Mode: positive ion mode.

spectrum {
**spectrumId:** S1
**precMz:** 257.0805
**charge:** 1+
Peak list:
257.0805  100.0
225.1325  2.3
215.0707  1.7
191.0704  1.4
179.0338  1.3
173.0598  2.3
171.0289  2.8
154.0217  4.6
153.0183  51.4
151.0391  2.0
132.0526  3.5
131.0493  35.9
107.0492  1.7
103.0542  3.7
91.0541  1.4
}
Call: Level 2: Pinocembrin | C15H12O4 | [M+H]+ | O=C1CC(c2ccccc2)Oc2cc(O)cc(O)c21. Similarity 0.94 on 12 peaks. tR 4.5 min.
Assigned peaks: m/z 257.0805 precursor; m/z 215.0707 C13H11O3+ (C2H2O lost); m/z 191.0704 C11H11O3+ (C4H2O lost); m/z 179.0338 C9H7O4+ (piece *C1CC(=O)c2c(O)cc(O)cc2O1); m/z 173.0598 C11H9O2+ (C4H4O2 lost); m/z 153.0183 C7H5O4+ (C8H8 lost); m/z 151.0391 C8H7O3+ (C7H6O lost); m/z 131.0493 C9H7O+ (C6H6O3 lost); m/z 107.0492 C7H7O+ (C8H6O3 lost); m/z 103.0542 C8H7+ (C7H6O4 lost)

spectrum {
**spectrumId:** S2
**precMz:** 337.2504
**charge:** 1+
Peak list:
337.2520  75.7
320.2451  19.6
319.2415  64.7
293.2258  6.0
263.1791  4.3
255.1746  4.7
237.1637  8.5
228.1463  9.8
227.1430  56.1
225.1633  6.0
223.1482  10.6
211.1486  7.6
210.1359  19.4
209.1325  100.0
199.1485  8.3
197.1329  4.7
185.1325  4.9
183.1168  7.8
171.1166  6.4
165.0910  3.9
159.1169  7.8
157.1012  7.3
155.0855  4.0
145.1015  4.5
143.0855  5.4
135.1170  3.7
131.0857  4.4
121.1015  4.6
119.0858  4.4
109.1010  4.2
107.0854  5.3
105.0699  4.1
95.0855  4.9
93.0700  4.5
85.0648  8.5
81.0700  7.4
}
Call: Best ion formula, uncertain: C24H33O+. (p = 0.84). tR 4.3 min.
Assigned peaks: m/z 337.2520 precursor; m/z 319.2415 C24H31+ (H2O lost); m/z 293.2258 C22H29+ (C2H4O lost); m/z 263.1791 C20H23+ (C4H10O lost); m/z 255.1746 C18H23O+ (C6H10 lost); m/z 237.1637 C18H21+ (C6H12O lost); m/z 227.1430 C16H19O+ (C8H14 lost); m/z 225.1633 C17H21+ (C7H12O lost); m/z 223.1482 C17H19+ (C7H14O lost); m/z 211.1486 C16H19+ (C8H14O lost); m/z 209.1325 C16H17+ (C8H16O lost); m/z 199.1485 C15H19+ (C9H14O lost); m/z 197.1329 C15H17+ (C9H16O lost); m/z 185.1325 C14H17+ (C10H16O lost); m/z 183.1168 C14H15+ (C10H18O lost); m/z 171.1166 C13H15+ (C11H18O lost); m/z 159.1169 C12H15+ (C12H18O lost); m/z 157.1012 C12H13+ (C12H20O lost); m/z 155.0855 C12H11+ (C12H22O lost); m/z 145.1015 C11H13+ (C13H20O lost); m/z 143.0855 C11H11+ (C13H22O lost); m/z 131.0857 C10H11+; m/z 119.0858 C9H11+; m/z 109.1010 C8H13+; m/z 107.0854 C8H11+; m/z 105.0699 C8H9+; m/z 95.0855 C7H11+; m/z 93.0700 C7H9+; m/z 85.0648 C5H9O+; m/z 81.0700 C6H9+

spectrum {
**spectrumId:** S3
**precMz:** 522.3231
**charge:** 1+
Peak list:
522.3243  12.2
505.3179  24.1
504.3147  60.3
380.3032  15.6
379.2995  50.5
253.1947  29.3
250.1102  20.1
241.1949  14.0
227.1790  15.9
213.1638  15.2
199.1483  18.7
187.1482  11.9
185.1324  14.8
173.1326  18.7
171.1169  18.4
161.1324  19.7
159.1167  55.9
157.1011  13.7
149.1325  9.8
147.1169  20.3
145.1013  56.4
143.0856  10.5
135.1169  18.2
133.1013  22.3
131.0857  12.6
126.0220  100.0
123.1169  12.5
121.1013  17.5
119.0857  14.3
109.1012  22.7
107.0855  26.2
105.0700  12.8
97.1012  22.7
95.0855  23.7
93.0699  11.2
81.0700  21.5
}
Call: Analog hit: (((7a,12b)-7,12-dihydroxy-24-oxocholan-24-yl)amino)ethanesulfonic acid | CC(CCC(=O)NCCS(=O)(=O)O)C1CCC2C3C(O)CC4CCCCC4(C)C3CC(O)C12C | [M+H-2H2O]+ | delta +58.0419 | +C3H6O. That gives C29H48NO5S+. The scaffold is a hypothesis. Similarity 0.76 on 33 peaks. tR 4.2 min.
Assigned peaks: m/z 522.3243 precursor; m/z 379.2995 C27H39O+ (C2H9NO4S lost); m/z 227.1790 C17H23+; m/z 213.1638 C16H21+; m/z 199.1483 C15H19+; m/z 187.1482 C14H19+; m/z 185.1324 C14H17+; m/z 173.1326 C13H17+; m/z 171.1169 C13H15+; m/z 161.1324 C12H17+; m/z 159.1167 C12H15+; m/z 157.1011 C12H13+; m/z 149.1325 C11H17+; m/z 147.1169 C11H15+; m/z 145.1013 C11H13+; m/z 135.1169 C10H15+; m/z 133.1013 C10H13+; m/z 131.0857 C10H11+; m/z 126.0220 C2H8NO3S+; m/z 123.1169 C9H15+; m/z 119.0857 C9H11+; m/z 109.1012 C8H13+; m/z 107.0855 C8H11+; m/z 105.0700 C8H9+; m/z 95.0855 C7H11+; m/z 93.0699 C7H9+; m/z 81.0700 C6H9+

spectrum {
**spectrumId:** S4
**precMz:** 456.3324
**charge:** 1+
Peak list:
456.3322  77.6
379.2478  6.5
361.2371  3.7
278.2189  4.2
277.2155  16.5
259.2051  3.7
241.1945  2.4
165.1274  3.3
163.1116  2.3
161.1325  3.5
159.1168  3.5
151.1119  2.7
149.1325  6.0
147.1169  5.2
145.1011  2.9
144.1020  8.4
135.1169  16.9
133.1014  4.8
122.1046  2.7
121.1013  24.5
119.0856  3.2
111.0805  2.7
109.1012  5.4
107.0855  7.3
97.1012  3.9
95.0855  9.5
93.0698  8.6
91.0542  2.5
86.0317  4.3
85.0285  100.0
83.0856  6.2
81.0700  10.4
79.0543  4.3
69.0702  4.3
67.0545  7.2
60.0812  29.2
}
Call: acylcarnitine; CAR 18:2;O2; C25H45NO6; [M+H]+. Only the carbons, unsaturation and extra oxygens of the chain are known. tR 4.6 min.
Assigned peaks: m/z 456.3322 precursor; m/z 379.2478 C22H35O5+ (C3H11NO lost); m/z 277.2155 C18H29O2+ (C7H17NO4 lost); m/z 149.1325 C11H17+; m/z 147.1169 C11H15+; m/z 144.1020 C7H14NO2+; m/z 135.1169 C10H15+; m/z 133.1014 C10H13+; m/z 109.1012 C8H13+; m/z 107.0855 C8H11+; m/z 95.0855 C7H11+; m/z 93.0698 C7H9+; m/z 85.0285 C4H5O2+; m/z 83.0856 C6H11+; m/z 81.0700 C6H9+; m/z 79.0543 C6H7+; m/z 69.0702 C5H9+; m/z 67.0545 C5H7+; m/z 60.0812 C3H10N+

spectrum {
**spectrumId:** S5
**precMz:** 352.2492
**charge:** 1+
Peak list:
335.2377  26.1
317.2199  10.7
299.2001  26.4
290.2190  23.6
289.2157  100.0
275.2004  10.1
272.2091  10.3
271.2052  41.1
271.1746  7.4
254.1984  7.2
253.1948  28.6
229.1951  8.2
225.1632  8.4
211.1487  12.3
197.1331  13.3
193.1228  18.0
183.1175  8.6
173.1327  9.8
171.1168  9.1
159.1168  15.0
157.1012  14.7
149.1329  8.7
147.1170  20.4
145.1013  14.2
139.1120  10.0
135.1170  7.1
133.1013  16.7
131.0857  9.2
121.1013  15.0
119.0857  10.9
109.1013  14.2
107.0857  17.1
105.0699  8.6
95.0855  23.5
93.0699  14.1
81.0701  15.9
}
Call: Ion C20H34NO4+, likely [M+NH4]+ of C20H30O4; structure open. (p = 0.96). tR 4.6 min.
Assigned peaks: m/z 299.2001 C20H27O2+ (2 H2O + NH3 lost); m/z 289.2157 C19H29O2+ (CH5NO2 lost); m/z 275.2004 C18H27O2+ (C2H7NO2 lost); m/z 271.2052 C19H27O+ (CH7NO3 lost); m/z 253.1948 C19H25+ (CH9NO4 lost); m/z 229.1951 C17H25+ (C3H9NO4 lost); m/z 225.1632 C17H21+ (C3H13NO4 lost); m/z 193.1228 C12H17O2+ (C8H17NO2 lost); m/z 183.1175 C14H15+ (C6H19NO4 lost); m/z 173.1327 C13H17+ (C7H17NO4 lost); m/z 171.1168 C13H15+ (C7H19NO4 lost); m/z 159.1168 C12H15+ (C8H19NO4 lost); m/z 157.1012 C12H13+ (C8H21NO4 lost); m/z 149.1329 C11H17+; m/z 147.1170 C11H15+; m/z 145.1013 C11H13+; m/z 139.1120 C9H15O+; m/z 135.1170 C10H15+; m/z 133.1013 C10H13+; m/z 131.0857 C10H11+; m/z 119.0857 C9H11+; m/z 109.1013 C8H13+; m/z 107.0857 C8H11+; m/z 105.0699 C8H9+; m/z 95.0855 C7H11+; m/z 93.0699 C7H9+; m/z 81.0701 C6H9+

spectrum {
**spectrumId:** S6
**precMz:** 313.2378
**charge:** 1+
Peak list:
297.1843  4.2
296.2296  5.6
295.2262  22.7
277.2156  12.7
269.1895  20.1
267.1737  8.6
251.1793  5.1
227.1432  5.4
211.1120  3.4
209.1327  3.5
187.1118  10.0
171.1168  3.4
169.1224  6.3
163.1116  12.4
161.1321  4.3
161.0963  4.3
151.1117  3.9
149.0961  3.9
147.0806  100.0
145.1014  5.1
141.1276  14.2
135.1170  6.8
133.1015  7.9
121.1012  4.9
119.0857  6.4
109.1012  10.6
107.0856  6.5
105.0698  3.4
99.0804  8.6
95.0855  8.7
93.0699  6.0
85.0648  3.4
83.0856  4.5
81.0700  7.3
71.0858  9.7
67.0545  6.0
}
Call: Composition C18H33O4+; not identified further. (p = 1.00). tR 4.3 min.
Assigned peaks: m/z 295.2262 C18H31O3+ (H2O lost); m/z 277.2156 C18H29O2+ (2 H2O lost); m/z 169.1224 C10H17O2+ (C8H16O2 lost); m/z 163.1116 C11H15O+ (C7H18O3 lost); m/z 161.1321 C12H17+ (C6H16O4 lost); m/z 161.0963 C11H13O+ (C7H20O3 lost); m/z 147.0806 C10H11O+ (C8H22O3 lost); m/z 145.1014 C11H13+ (C7H20O4 lost); m/z 141.1276 C9H17O+ (C9H16O3 lost); m/z 135.1170 C10H15+ (C8H18O4 lost); m/z 133.1015 C10H13+ (C8H20O4 lost); m/z 119.0857 C9H11+ (C9H22O4 lost); m/z 109.1012 C8H13+; m/z 107.0856 C8H11+; m/z 99.0804 C6H11O+; m/z 95.0855 C7H11+; m/z 93.0699 C7H9+; m/z 83.0856 C6H11+; m/z 81.0700 C6H9+; m/z 71.0858 C5H11+; m/z 67.0545 C5H7+

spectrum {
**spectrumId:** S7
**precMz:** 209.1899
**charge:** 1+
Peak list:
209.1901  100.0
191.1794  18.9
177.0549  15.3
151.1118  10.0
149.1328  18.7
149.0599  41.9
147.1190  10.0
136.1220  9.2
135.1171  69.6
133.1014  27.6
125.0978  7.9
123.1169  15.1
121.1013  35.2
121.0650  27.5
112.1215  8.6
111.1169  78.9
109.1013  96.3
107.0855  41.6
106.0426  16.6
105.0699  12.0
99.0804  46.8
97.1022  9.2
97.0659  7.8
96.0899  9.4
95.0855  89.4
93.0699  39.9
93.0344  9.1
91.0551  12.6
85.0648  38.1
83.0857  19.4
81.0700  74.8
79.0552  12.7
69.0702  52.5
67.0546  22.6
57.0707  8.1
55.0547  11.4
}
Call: Composition C14H25O+; not identified further. Class: Fatty Acyls. (p = 1.00). tR 4.4 min.
Assigned peaks: m/z 209.1901 precursor; m/z 191.1794 C14H23+ (H2O lost); m/z 151.1118 C10H15O+ (C4H10 lost); m/z 149.1328 C11H17+ (C3H8O lost); m/z 135.1171 C10H15+ (C4H10O lost); m/z 123.1169 C9H15+ (C5H10O lost); m/z 111.1169 C8H15+ (C6H10O lost); m/z 109.1013 C8H13+ (C6H12O lost); m/z 107.0855 C8H11+ (C6H14O lost); m/z 105.0699 C8H9+ (C6H16O lost); m/z 99.0804 C6H11O+ (C8H14 lost); m/z 97.1022 C7H13+ (C7H12O lost); m/z 97.0659 C6H9O+ (C8H16 lost); m/z 95.0855 C7H11+ (C7H14O lost); m/z 93.0699 C7H9+ (C7H16O lost); m/z 91.0551 C7H7+ (C7H18O lost); m/z 85.0648 C5H9O+ (C9H16 lost); m/z 83.0857 C6H11+ (C8H14O lost); m/z 81.0700 C6H9+ (C8H16O lost); m/z 79.0552 C6H7+ (C8H18O lost); m/z 69.0702 C5H9+ (C9H16O lost); m/z 67.0546 C5H7+ (C9H18O lost); m/z 57.0707 C4H9+ (C10H16O lost); m/z 55.0547 C4H7+ (C10H18O lost)

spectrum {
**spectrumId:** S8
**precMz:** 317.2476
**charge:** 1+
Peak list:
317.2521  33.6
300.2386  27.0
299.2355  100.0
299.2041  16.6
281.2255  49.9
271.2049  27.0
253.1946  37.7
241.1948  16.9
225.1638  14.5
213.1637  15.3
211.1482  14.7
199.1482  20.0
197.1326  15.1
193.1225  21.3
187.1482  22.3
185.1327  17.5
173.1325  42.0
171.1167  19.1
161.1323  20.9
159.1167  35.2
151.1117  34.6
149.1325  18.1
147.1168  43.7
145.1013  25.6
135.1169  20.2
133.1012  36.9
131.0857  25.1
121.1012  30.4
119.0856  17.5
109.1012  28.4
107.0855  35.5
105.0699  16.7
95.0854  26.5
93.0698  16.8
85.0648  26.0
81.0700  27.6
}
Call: Composition C21H33O2+; not identified further. (p = 1.00). tR 4.3 min.
Assigned peaks: m/z 299.2355 C21H31O+ (H2O lost); m/z 281.2255 C21H29+ (2 H2O lost); m/z 271.2049 C19H27O+ (C2H6O lost); m/z 253.1946 C19H25+ (C2H8O2 lost); m/z 241.1948 C18H25+ (C3H8O2 lost); m/z 213.1637 C16H21+ (C5H12O2 lost); m/z 199.1482 C15H19+ (C6H14O2 lost); m/z 193.1225 C12H17O2+ (C9H16 lost); m/z 187.1482 C14H19+ (C7H14O2 lost); m/z 185.1327 C14H17+ (C7H16O2 lost); m/z 173.1325 C13H17+ (C8H16O2 lost); m/z 171.1167 C13H15+ (C8H18O2 lost); m/z 161.1323 C12H17+ (C9H16O2 lost); m/z 159.1167 C12H15+ (C9H18O2 lost); m/z 151.1117 C10H15O+ (C11H18O lost); m/z 149.1325 C11H17+ (C10H16O2 lost); m/z 147.1168 C11H15+ (C10H18O2 lost); m/z 145.1013 C11H13+ (C10H20O2 lost); m/z 135.1169 C10H15+ (C11H18O2 lost); m/z 133.1012 C10H13+ (C11H20O2 lost); m/z 131.0857 C10H11+ (C11H22O2 lost); m/z 119.0856 C9H11+ (C12H22O2 lost); m/z 109.1012 C8H13+; m/z 107.0855 C8H11+; m/z 105.0699 C8H9+; m/z 95.0854 C7H11+; m/z 93.0698 C7H9+; m/z 85.0648 C5H9O+; m/z 81.0700 C6H9+

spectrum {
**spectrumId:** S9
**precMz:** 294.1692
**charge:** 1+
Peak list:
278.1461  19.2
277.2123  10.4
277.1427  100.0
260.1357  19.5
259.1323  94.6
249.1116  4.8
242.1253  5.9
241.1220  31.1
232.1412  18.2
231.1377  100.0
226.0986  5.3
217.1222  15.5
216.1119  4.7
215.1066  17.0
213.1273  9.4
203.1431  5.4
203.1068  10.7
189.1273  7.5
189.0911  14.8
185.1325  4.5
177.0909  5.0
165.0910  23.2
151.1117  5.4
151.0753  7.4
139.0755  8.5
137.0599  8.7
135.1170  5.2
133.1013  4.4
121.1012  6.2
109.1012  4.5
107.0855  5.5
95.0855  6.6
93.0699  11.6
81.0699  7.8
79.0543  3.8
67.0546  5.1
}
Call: Ion C16H24NO4+, likely [M+NH4]+ of C16H20O4; structure open. (p = 0.97). tR 4.5 min.
Chance of each structure for C16H20O4 [M+NH4]+: CC1=C(C)C(=O)C(CCC2(C)CCC(=O)O2)=C(C)C1=O: 0.26; not listed: 0.74
Assigned peaks: m/z 277.1427 C16H21O4+ (NH3 lost); m/z 259.1323 C16H19O3+ (H2O + NH3 lost); m/z 249.1116 C14H17O4+ (C2H7N lost); m/z 241.1220 C16H17O2+ (2 H2O + NH3 lost); m/z 231.1377 C15H19O2+ (CH5NO2 lost); m/z 217.1222 C14H17O2+ (C2H7NO2 lost); m/z 215.1066 C14H15O2+ (C2H9NO2 lost); m/z 213.1273 C15H17O+ (CH7NO3 lost); m/z 203.1431 C14H19O+ (C2H5NO3 lost); m/z 203.1068 C13H15O2+ (C3H9NO2 lost); m/z 189.1273 C13H17O+ (C3H7NO3 lost); m/z 189.0911 C12H13O2+ (C4H11NO2 lost); m/z 185.1325 C14H17+ (C2H7NO4 lost); m/z 177.0909 C11H13O2+ (C5H11NO2 lost); m/z 165.0910 C10H13O2+ (C6H11NO2 lost); m/z 151.1117 C10H15O+ (C6H9NO3 lost); m/z 151.0753 C9H11O2+ (C7H13NO2 lost); m/z 139.0755 C8H11O2+ (C8H13NO2 lost); m/z 137.0599 C8H9O2+ (C8H15NO2 lost); m/z 135.1170 C10H15+ (C6H9NO4 lost); m/z 133.1013 C10H13+ (C6H11NO4 lost); m/z 109.1012 C8H13+ (C8H11NO4 lost); m/z 107.0855 C8H11+ (C8H13NO4 lost); m/z 95.0855 C7H11+ (C9H13NO4 lost); m/z 93.0699 C7H9+; m/z 81.0699 C6H9+; m/z 67.0546 C5H7+

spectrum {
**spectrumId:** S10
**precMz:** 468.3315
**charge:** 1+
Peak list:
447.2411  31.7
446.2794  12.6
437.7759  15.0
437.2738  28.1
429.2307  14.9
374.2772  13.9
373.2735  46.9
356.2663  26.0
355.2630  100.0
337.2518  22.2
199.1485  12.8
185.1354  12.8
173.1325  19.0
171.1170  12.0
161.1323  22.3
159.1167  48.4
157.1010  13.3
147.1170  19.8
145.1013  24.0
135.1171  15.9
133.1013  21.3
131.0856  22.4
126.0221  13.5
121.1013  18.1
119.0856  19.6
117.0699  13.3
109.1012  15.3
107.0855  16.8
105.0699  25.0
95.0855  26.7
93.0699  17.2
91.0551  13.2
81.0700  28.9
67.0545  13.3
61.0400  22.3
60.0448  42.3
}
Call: Composition C26H46NO6+; not identified further. (p = 0.91). tR 4.1 min.
Assigned peaks: m/z 373.2735 C24H37O3+ (C2H9NO3 lost); m/z 355.2630 C24H35O2+ (C2H11NO4 lost); m/z 337.2518 C24H33O+ (C2H13NO5 lost); m/z 199.1485 C15H19+; m/z 173.1325 C13H17+; m/z 171.1170 C13H15+; m/z 161.1323 C12H17+; m/z 159.1167 C12H15+; m/z 157.1010 C12H13+; m/z 147.1170 C11H15+; m/z 145.1013 C11H13+; m/z 135.1171 C10H15+; m/z 133.1013 C10H13+; m/z 131.0856 C10H11+; m/z 119.0856 C9H11+; m/z 117.0699 C9H9+; m/z 109.1012 C8H13+; m/z 107.0855 C8H11+; m/z 105.0699 C8H9+; m/z 95.0855 C7H11+; m/z 93.0699 C7H9+; m/z 91.0551 C7H7+; m/z 81.0700 C6H9+; m/z 67.0545 C5H7+

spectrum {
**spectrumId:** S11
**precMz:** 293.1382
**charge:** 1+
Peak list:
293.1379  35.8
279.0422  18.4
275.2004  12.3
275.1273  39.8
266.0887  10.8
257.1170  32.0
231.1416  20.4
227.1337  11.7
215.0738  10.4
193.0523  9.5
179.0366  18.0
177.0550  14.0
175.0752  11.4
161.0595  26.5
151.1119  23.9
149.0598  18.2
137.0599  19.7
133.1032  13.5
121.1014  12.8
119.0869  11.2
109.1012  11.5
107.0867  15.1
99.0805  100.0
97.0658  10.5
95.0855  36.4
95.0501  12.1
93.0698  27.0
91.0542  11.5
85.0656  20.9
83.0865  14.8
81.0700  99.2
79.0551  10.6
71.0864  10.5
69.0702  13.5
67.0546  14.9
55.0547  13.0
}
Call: Formula C16H20O5, ion [M+H]+. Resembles Cladosporin (CC1CCCC(CC2Cc3cc(O)cc(O)c3C(=O)O2)O1) but not peak for peak; possibly an isomer. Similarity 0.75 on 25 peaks. tR 4.3 min.
Assigned peaks: m/z 293.1379 precursor; m/z 275.1273 C16H19O4+ (H2O lost); m/z 257.1170 C16H17O3+ (2 H2O lost); m/z 177.0550 C10H9O3+ (C6H12O2 lost); m/z 175.0752 C11H11O2+ (C5H10O3 lost); m/z 161.0595 C10H9O2+ (C6H12O3 lost); m/z 149.0598 C9H9O2+ (C7H12O3 lost); m/z 107.0867 C8H11+ (C8H10O5 lost); m/z 99.0805 C6H11O+ (C10H10O4 lost); m/z 95.0855 C7H11+ (C9H10O5 lost); m/z 93.0698 C7H9+; m/z 91.0542 C7H7+; m/z 85.0656 C5H9O+; m/z 83.0865 C6H11+; m/z 81.0700 C6H9+; m/z 79.0551 C6H7+; m/z 71.0864 C5H11+; m/z 69.0702 C5H9+; m/z 67.0546 C5H7+; m/z 55.0547 C4H7+

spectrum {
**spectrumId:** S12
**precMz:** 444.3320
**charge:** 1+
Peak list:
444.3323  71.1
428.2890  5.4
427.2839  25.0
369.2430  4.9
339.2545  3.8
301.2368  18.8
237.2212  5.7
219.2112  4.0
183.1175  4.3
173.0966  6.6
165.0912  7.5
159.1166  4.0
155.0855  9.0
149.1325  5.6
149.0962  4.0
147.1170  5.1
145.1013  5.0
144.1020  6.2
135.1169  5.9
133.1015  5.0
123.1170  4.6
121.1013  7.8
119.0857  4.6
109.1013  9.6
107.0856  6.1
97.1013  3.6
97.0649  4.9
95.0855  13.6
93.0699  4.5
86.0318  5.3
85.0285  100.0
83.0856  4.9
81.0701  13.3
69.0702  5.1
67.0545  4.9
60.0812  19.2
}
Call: Fragments are those of a acylcarnitine. Mass fits CAR 17:1;O2, C24H45NO6, as [M+H]+. Only the carbons, unsaturation and extra oxygens of the chain are known. tR 4.6 min.
Assigned peaks: m/z 444.3323 precursor; m/z 301.2368 C17H33O4+ (C7H13NO2 lost); m/z 237.2212 C16H29O+; m/z 183.1175 C14H15+; m/z 173.0966 C12H13O+; m/z 165.0912 C10H13O2+; m/z 155.0855 C12H11+; m/z 149.1325 C11H17+; m/z 149.0962 C10H13O+; m/z 147.1170 C11H15+; m/z 145.1013 C11H13+; m/z 144.1020 C7H14NO2+; m/z 135.1169 C10H15+; m/z 133.1015 C10H13+; m/z 123.1170 C9H15+; m/z 119.0857 C9H11+; m/z 109.1013 C8H13+; m/z 107.0856 C8H11+; m/z 97.0649 C6H9O+; m/z 95.0855 C7H11+; m/z 93.0699 C7H9+; m/z 85.0285 C4H5O2+; m/z 83.0856 C6H11+; m/z 81.0701 C6H9+; m/z 69.0702 C5H9+; m/z 67.0545 C5H7+; m/z 60.0812 C3H10N+

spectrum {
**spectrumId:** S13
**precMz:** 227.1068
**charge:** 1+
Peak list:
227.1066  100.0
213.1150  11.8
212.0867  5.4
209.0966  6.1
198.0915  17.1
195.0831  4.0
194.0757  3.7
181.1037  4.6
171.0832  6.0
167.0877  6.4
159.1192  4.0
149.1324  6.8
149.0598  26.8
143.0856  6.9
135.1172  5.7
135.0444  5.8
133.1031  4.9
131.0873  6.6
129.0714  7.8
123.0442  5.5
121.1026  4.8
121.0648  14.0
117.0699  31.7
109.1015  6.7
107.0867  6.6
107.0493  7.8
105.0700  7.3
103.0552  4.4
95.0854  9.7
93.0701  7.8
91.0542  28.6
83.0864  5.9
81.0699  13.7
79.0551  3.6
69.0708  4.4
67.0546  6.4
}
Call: Composition C15H15O2+; not identified further. (p = 1.00). tR 4.5 min.
Chance of each structure for C15H14O2 [M+H]+: Pinosylvin methyl ether, COc1cc(O)cc(C=Cc2ccccc2)c1: 0.19; not listed: 0.81
Assigned peaks: m/z 227.1066 precursor; m/z 209.0966 C15H13O+ (H2O lost); m/z 149.0598 C9H9O2+ (C6H6 lost); m/z 143.0856 C11H11+ (C4H4O2 lost); m/z 135.0444 C8H7O2+ (C7H8 lost); m/z 123.0442 C7H7O2+ (C8H8 lost); m/z 121.0648 C8H9O+ (C7H6O lost); m/z 117.0699 C9H9+ (C6H6O2 lost); m/z 107.0867 C8H11+ (C7H4O2 lost); m/z 107.0493 C7H7O+ (C8H8O lost); m/z 105.0700 C8H9+ (C7H6O2 lost); m/z 103.0552 C8H7+ (C7H8O2 lost); m/z 95.0854 C7H11+ (C8H4O2 lost); m/z 93.0701 C7H9+ (C8H6O2 lost); m/z 91.0542 C7H7+ (C8H8O2 lost); m/z 81.0699 C6H9+ (C9H6O2 lost); m/z 79.0551 C6H7+ (C9H8O2 lost); m/z 69.0708 C5H9+ (C10H6O2 lost); m/z 67.0546 C5H7+ (C10H8O2 lost)

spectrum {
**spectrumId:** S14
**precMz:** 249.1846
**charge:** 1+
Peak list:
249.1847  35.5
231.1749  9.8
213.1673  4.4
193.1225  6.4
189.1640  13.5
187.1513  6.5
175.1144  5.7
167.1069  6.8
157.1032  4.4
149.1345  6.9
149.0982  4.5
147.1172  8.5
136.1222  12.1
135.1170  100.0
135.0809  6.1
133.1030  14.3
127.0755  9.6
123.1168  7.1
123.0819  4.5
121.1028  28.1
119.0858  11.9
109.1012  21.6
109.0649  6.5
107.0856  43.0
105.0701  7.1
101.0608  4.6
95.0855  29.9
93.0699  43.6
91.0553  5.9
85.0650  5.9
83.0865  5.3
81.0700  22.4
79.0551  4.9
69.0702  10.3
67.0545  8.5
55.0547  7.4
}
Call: Composition C16H25O2+; not identified further. (p = 1.00). tR 4.4 min.
Assigned peaks: m/z 249.1847 precursor; m/z 231.1749 C16H23O+ (H2O lost); m/z 193.1225 C12H17O2+ (C4H8 lost); m/z 189.1640 C14H21+ (C2H4O2 lost); m/z 167.1069 C10H15O2+ (C6H10 lost); m/z 147.1172 C11H15+ (C5H10O2 lost); m/z 135.1170 C10H15+ (C6H10O2 lost); m/z 135.0809 C9H11O+ (C7H14O lost); m/z 127.0755 C7H11O2+ (C9H14 lost); m/z 123.1168 C9H15+ (C7H10O2 lost); m/z 119.0858 C9H11+ (C7H14O2 lost); m/z 109.1012 C8H13+ (C8H12O2 lost); m/z 109.0649 C7H9O+ (C9H16O lost); m/z 107.0856 C8H11+ (C8H14O2 lost); m/z 105.0701 C8H9+ (C8H16O2 lost); m/z 101.0608 C5H9O2+ (C11H16 lost); m/z 95.0855 C7H11+ (C9H14O2 lost); m/z 93.0699 C7H9+ (C9H16O2 lost); m/z 91.0553 C7H7+ (C9H18O2 lost); m/z 85.0650 C5H9O+ (C11H16O lost); m/z 83.0865 C6H11+ (C10H14O2 lost); m/z 81.0700 C6H9+ (C10H16O2 lost); m/z 79.0551 C6H7+ (C10H18O2 lost); m/z 69.0702 C5H9+ (C11H16O2 lost); m/z 67.0545 C5H7+ (C11H18O2 lost); m/z 55.0547 C4H7+ (C12H18O2 lost)

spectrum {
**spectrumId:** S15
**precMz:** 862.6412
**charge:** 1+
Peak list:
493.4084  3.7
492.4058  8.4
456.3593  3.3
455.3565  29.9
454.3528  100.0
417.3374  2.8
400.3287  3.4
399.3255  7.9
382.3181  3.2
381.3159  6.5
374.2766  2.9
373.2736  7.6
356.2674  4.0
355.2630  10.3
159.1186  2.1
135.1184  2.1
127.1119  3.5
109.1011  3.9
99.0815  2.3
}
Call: No annotation. tR 4.3 min.

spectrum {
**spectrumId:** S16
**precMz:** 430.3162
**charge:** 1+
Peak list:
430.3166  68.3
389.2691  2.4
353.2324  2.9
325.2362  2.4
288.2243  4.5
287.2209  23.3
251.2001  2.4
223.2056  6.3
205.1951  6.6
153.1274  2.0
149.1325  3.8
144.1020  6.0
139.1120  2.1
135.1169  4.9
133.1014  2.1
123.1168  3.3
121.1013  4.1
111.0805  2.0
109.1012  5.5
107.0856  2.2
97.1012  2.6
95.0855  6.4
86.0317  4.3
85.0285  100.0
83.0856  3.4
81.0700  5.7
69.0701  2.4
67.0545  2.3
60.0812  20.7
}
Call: Level 3: CAR 16:1;O2 | C23H43NO6 | [M+H]+. tR 4.3 min.
Assigned peaks: m/z 430.3166 precursor; m/z 287.2209 C16H31O4+ (C7H13NO2 lost); m/z 223.2056 C15H27O+; m/z 205.1951 C15H25+; m/z 144.1020 C7H14NO2+; m/z 135.1169 C10H15+; m/z 109.1012 C8H13+; m/z 95.0855 C7H11+; m/z 85.0285 C4H5O2+; m/z 81.0700 C6H9+; m/z 60.0812 C3H10N+

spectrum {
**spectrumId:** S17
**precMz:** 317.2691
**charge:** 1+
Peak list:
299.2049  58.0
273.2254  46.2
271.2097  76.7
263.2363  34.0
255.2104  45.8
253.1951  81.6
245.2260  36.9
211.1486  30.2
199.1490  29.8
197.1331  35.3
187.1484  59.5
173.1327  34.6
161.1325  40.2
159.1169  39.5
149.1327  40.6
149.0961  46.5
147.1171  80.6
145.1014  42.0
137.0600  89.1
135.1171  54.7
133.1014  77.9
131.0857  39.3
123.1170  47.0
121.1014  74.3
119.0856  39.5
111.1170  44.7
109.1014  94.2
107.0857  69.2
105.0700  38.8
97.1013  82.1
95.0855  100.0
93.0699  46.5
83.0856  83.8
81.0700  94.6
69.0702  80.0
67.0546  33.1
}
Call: Ion C18H37O4+, likely [M+H]+ of C18H36O4; structure open. (p = 0.98). tR 4.6 min.
Assigned peaks: m/z 263.2363 C18H31O+ (3 H2O lost); m/z 245.2260 C18H29+ (H8O4 lost); m/z 173.1327 C13H17+ (C5H20O4 lost); m/z 161.1325 C12H17+ (C6H20O4 lost); m/z 159.1169 C12H15+ (C6H22O4 lost); m/z 149.1327 C11H17+ (C7H20O4 lost); m/z 149.0961 C10H13O+ (C8H24O3 lost); m/z 147.1171 C11H15+ (C7H22O4 lost); m/z 145.1014 C11H13+ (C7H24O4 lost); m/z 135.1171 C10H15+ (C8H22O4 lost); m/z 133.1014 C10H13+ (C8H24O4 lost); m/z 131.0857 C10H11+ (C8H26O4 lost); m/z 123.1170 C9H15+ (C9H22O4 lost); m/z 119.0856 C9H11+ (C9H26O4 lost); m/z 111.1170 C8H15+; m/z 109.1014 C8H13+; m/z 107.0857 C8H11+; m/z 105.0700 C8H9+; m/z 97.1013 C7H13+; m/z 95.0855 C7H11+; m/z 93.0699 C7H9+; m/z 83.0856 C6H11+; m/z 81.0700 C6H9+; m/z 69.0702 C5H9+; m/z 67.0546 C5H7+

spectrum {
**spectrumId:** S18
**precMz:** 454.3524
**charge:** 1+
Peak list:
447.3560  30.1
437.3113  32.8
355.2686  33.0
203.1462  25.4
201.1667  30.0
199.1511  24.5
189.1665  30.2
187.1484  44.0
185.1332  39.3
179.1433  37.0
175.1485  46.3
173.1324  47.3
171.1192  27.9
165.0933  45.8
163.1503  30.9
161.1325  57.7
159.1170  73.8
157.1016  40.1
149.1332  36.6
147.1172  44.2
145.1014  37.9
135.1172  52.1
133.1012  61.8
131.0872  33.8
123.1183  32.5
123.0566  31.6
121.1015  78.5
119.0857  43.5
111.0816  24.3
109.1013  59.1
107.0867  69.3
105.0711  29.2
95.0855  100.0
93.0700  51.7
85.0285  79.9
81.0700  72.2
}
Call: [M+H]+ of CAR 19:2;O, C26H47NO5 (rule-based lipid annotation). Only the carbons, unsaturation and extra oxygens of the chain are known. Co-elutes with S15, which gives this ion as a fragment: possibly formed in the source. tR 4.3 min.
Assigned peaks: m/z 187.1484 C14H19+; m/z 185.1332 C14H17+; m/z 179.1433 C12H19O+; m/z 175.1485 C13H19+; m/z 173.1324 C13H17+; m/z 161.1325 C12H17+; m/z 159.1170 C12H15+; m/z 157.1016 C12H13+; m/z 149.1332 C11H17+; m/z 147.1172 C11H15+; m/z 145.1014 C11H13+; m/z 135.1172 C10H15+; m/z 133.1012 C10H13+; m/z 119.0857 C9H11+; m/z 111.0816 C7H11O+; m/z 109.1013 C8H13+; m/z 107.0867 C8H11+; m/z 105.0711 C8H9+; m/z 95.0855 C7H11+; m/z 93.0700 C7H9+; m/z 85.0285 C4H5O2+; m/z 81.0700 C6H9+

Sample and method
Sample origin: Mus musculus
Acquired on: Q-Exactive
Preparation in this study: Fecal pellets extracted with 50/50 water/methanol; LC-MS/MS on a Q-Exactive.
Treatment: room air control
Medium: high-fat diet
Setting: On counter
Extract: 50/50 water/methanol
Dose: 4 weeks
Cage: 12
Material: feces
Genotype: LDLR knockout
Latitude and longitude as deposited: 32.84 N, 117.26 W
Time: collection 4
Data set: Mouse Fecal Metabolites
Keywords: Mouse, Fecal, Feces
Repository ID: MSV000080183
